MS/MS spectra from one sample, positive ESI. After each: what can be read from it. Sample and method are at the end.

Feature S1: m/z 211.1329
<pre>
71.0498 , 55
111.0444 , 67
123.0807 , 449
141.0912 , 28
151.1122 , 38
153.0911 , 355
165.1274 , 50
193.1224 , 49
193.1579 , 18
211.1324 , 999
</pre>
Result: Fragment formulas: 193.1224 C12H17O2+, 165.1274 C11H17O+, 153.0911 C9H13O2+, 123.0807 C8H11O+, 111.0444 C6H7O2+, 71.0498 C4H7O+. Composition C12H19O3+; not identified further. Eluted at 6.1 min.

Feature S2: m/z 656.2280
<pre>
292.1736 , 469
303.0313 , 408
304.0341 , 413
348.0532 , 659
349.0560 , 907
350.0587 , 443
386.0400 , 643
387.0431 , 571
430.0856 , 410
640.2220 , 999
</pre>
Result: Not annotated. Eluted at 6.2 min.

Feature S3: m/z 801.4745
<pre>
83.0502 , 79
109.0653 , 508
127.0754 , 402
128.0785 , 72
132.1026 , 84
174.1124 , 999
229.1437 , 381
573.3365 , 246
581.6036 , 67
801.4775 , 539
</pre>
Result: Peaks explained: 229.1437 C12H21O4+, 174.1124 C8H16NO3+, 132.1026 C6H14NO2+, 127.0754 C7H11O2+, 109.0653 C7H9O+. [M+NH4]+ of C40H65NO14: Niddamycin B, COC1C(O)CC(=O)OC(C)CC=CC=CC(=O)C(C)CC(CC=O)C1OC1OC(C)C(OC2CC(C)(O)C(OC(=O)CC(C)C)C(C)O2)C(N(C)C)C1O, or an isomer much like it. Eluted at 6.3 min.
Candidates for C40H65NO14 [M+NH4]+, with the chance of each: Niddamycin B, COC1C(O)CC(=O)OC(C)CC=CC=CC(=O)C(C)CC(CC=O)C1OC1OC(C)C(OC2CC(C)(O)C(OC(=O)CC(C)C)C(C)O2)C(N(C)C)C1O (28%); none of these (72%)

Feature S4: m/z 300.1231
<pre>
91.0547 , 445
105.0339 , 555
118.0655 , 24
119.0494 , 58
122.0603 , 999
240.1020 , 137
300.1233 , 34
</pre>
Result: Fragment formulas: 240.1020 C15H14NO2+, 122.0603 C7H8NO+, 119.0494 C8H7O+, 118.0655 C8H8N+, 105.0339 C7H5O+, 91.0547 C7H7+. [M+H]+ of C17H17NO4; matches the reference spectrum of COC(=O)C(O)C(NC(=O)c1ccccc1)c1ccccc1. Eluted at 6.3 min.

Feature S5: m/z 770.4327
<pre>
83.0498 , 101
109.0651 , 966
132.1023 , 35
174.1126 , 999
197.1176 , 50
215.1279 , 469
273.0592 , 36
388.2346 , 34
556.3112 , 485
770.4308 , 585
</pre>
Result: Assigned ions: 174.1126 C8H16NO3+, 109.0651 C7H9O+. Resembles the [M+H]+ spectrum of a known compound (COC1C(O)CC(=O)OC(C)C=CC=CCC(=O)C(C)CC(CC=O)C1OC1OC(C)C(OC2CC(C)(O)C(OC(=O)CC(C)C)C(C)O2)C(N(C)C)C1O, m/z 784.4478); the precursor differs by -CH2. 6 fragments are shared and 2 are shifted. Formula C39H63NO14, [M+H]+. The link is tentative. Eluted at 6.3 min.

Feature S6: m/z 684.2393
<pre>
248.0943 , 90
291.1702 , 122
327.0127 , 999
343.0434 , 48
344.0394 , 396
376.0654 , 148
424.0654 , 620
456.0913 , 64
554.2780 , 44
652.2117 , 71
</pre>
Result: Peaks explained: 652.2117 C32H39BrN5O5+, 424.0654 C21H19BrN3O2+, 376.0654 C17H19BrN3O2+, 344.0394 C16H15BrN3O+, 327.0127 C16H12BrN2O+, 291.1702 C16H23N2O3+. Likely formula C33H42BrN5O6 ([M+H]+, ion C33H43BrN5O6+). Eluted at 6.4 min.
Candidates for C33H42BrN5O6 [M+H]+, with the chance of each: COC1(C(=O)NC2(C(C)C)OC3(O)C4CCCN4C(=O)C(CC(C)C)N3C2=O)C=C2c3cccc4[nH]c(Br)c(c34)CC2N(C)C1 (in silico) (17%); CCC(C)C1C(=O)N2CCCC2C2(O)OC(NC(=O)C3(OC)C=C4c5cccc6[nH]c(Br)c(c56)CC4N(C)C3)(C(C)C)C(=O)N12 (in silico) (3%); none of these (80%)

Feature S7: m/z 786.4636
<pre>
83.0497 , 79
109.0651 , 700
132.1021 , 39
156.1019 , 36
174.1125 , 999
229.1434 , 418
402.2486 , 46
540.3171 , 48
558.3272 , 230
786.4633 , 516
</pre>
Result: Peaks explained: 229.1434 C12H21O4+, 174.1125 C8H16NO3+, 109.0651 C7H9O+. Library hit: Turimycin H-5; C40H67NO14; [M+H]+; COC1C(O)CC(=O)OC(C)CC=CC=CC(O)C(C)CC(CC=O)C1OC1OC(C)C(OC2CC(C)(O)C(OC(=O)CC(C)C)C(C)O2)C(N(C)C)C1O. Isomers are not excluded. Eluted at 6.4 min.

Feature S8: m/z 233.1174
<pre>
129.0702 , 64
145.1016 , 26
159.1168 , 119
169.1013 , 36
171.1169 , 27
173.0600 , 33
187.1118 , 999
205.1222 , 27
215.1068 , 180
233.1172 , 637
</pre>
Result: Main product ions: 215.1068 C14H15O2+, 187.1118 C13H15O+, 159.1168 C12H15+. Composition C14H17O3+; not identified further. Eluted at 6.5 min.
Candidates, with the chance of each: fraxinellone, CC1=C2C(=O)OC(c3ccoc3)C2(C)CCC1 as [M+H]+ (12%); orobanchol ABC-rings, CC1(C)CCCC2=C1C1OC(=O)C(=CO)C1C2O as [M+H-H2O]+ (5%); none of these (83%)

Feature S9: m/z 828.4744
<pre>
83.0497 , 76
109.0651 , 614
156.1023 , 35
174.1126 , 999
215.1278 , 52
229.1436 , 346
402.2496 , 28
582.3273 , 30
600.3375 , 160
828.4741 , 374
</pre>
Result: Peaks explained: 229.1436 C12H21O4+, 174.1126 C8H16NO3+, 109.0651 C7H9O+. C42H69NO15, seen as [M+H]+. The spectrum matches josamycin, COC1C(OC(C)=O)CC(=O)OC(C)CC=CC=CC(O)C(C)CC(CC=O)C1OC1OC(C)C(OC2CC(C)(O)C(OC(=O)CC(C)C)C(C)O2)C(N(C)C)C1O (MSI level 2). Eluted at 6.6 min.

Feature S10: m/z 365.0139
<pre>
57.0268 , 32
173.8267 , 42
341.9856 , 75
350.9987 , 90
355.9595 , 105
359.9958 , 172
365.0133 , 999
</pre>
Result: No annotation. Eluted at 6.8 min.

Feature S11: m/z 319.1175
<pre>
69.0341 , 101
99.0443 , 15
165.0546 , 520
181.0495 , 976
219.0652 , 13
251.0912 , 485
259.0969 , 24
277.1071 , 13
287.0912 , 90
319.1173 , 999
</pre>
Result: Fragments: 251.0912 C13H15O5+, 181.0495 C9H9O4+, 165.0546 C9H9O3+, 69.0341 C4H5O+. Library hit: Dechlorogriseofulvin; C17H18O6; [M+H]+; COC1=CC(=O)CC(C)C12Oc1cc(OC)cc(OC)c1C2=O. A positional isomer or stereoisomer could give the same spectrum. Eluted at 6.9 min.

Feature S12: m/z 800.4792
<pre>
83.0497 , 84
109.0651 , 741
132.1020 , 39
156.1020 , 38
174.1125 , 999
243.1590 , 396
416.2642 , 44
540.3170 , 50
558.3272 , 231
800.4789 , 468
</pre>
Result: Peaks explained: 243.1590 C13H23O4+, 174.1125 C8H16NO3+, 109.0651 C7H9O+. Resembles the [M+H]+ spectrum of Turimycin H-5 (COC1C(O)CC(=O)OC(C)CC=CC=CC(O)C(C)CC(CC=O)C1OC1OC(C)C(OC2CC(C)(O)C(OC(=O)CC(C)C)C(C)O2)C(N(C)C)C1O, m/z 786.4634); the precursor differs by +CH2. (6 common, 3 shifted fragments) Likely C41H69NO14, observed as [M+H]+. Likely change: one more CH2 (methylated form or homolog). Eluted at 6.9 min.

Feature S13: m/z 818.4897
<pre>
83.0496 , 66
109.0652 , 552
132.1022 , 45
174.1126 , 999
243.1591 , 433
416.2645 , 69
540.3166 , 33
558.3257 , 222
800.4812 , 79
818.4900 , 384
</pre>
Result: Likely formula C41H71NO15 ([M+H]+, ion C41H72NO15+). Eluted at 6.9 min.

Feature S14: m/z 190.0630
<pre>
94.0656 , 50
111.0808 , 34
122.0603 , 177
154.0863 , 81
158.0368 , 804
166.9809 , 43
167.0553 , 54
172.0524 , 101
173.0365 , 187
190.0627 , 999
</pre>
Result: Main product ions: 173.0365 C8H10ClO2+, 172.0524 C8H11ClNO+, 158.0368 C7H9ClNO+, 154.0863 C8H12NO2+, 122.0603 C7H8NO+, 94.0656 C6H8N+. Composition C8H13ClNO2+; not identified further. Eluted at 7.0 min.

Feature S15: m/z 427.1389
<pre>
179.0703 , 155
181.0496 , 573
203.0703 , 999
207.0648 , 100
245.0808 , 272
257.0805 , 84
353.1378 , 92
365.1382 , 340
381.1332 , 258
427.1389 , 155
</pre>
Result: Fragment formulas: 365.1382 C22H21O5+, 203.0703 C12H11O3+, 181.0496 C9H9O4+. Composition C23H23O8+; not identified further. Eluted at 7.1 min.

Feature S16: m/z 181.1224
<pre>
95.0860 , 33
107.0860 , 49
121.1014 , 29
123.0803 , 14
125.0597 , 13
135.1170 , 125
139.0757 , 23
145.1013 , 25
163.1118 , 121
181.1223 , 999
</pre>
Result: Peaks explained: 163.1118 C11H15O+, 135.1170 C10H15+, 107.0860 C8H11+, 95.0860 C7H11+. Dihydroactinidiolide, C11H16O2, [M+H]+, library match (level 2). SMILES CC1(C)CCCC2(C)OC(=O)C=C12 Stereochemistry is not determined. Eluted at 7.1 min.

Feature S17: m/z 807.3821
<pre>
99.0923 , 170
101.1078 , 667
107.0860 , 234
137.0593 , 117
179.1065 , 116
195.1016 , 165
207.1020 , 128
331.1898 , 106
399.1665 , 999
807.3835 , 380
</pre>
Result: Main product ions: 399.1665 C20H23N4O5+, 101.1078 C5H13N2+. Likely formula C42H54N4O12 ([M+H]+, ion C42H55N4O12+). Eluted at 7.2 min.

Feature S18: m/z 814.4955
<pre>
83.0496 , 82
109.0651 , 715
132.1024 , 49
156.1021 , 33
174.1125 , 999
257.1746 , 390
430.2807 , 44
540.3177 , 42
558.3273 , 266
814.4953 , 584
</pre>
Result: Fragment formulas: 558.3273 C28H48NO10+, 540.3177 C28H46NO9+, 257.1746 C14H25O4+, 174.1125 C8H16NO3+, 109.0651 C7H9O+, 83.0496 C5H7O+. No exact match. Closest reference: Turimycin H-5, COC1C(O)CC(=O)OC(C)CC=CC=CC(O)C(C)CC(CC=O)C1OC1OC(C)C(OC2CC(C)(O)C(OC(=O)CC(C)C)C(C)O2)C(N(C)C)C1O ([M+H]+ 786.4634), shifted by +28.0313 (+C2H4). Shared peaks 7, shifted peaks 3. Ion C42H72NO14+, neutral C42H71NO14. Eluted at 7.3 min.

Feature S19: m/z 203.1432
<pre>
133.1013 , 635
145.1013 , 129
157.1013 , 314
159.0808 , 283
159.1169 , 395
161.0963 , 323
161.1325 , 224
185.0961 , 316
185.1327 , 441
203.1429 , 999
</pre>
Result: Assigned ions: 185.1327 C14H17+, 161.0963 C11H13O+, 159.1169 C12H15+, 133.1013 C10H13+. Composition C14H19O+; not identified further. Eluted at 7.5 min.

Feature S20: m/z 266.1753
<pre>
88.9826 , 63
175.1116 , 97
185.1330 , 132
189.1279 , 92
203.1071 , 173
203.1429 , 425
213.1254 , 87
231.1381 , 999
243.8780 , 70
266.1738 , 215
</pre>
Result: Main product ions: 231.1381 C15H19O2+, 203.1429 C14H19O+, 203.1071 C13H15O2+, 185.1330 C14H17+. Likely formula C15H20O3 ([M+NH4]+, ion C15H24NO3+). Eluted at 7.5 min.

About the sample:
Acquired on: Q Exactive HF
Preparation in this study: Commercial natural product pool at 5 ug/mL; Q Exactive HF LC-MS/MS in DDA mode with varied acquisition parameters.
Run details: method: DDA, NCE 20; dose: 5 ug/mL; material: commercial natural products pool
Dataset: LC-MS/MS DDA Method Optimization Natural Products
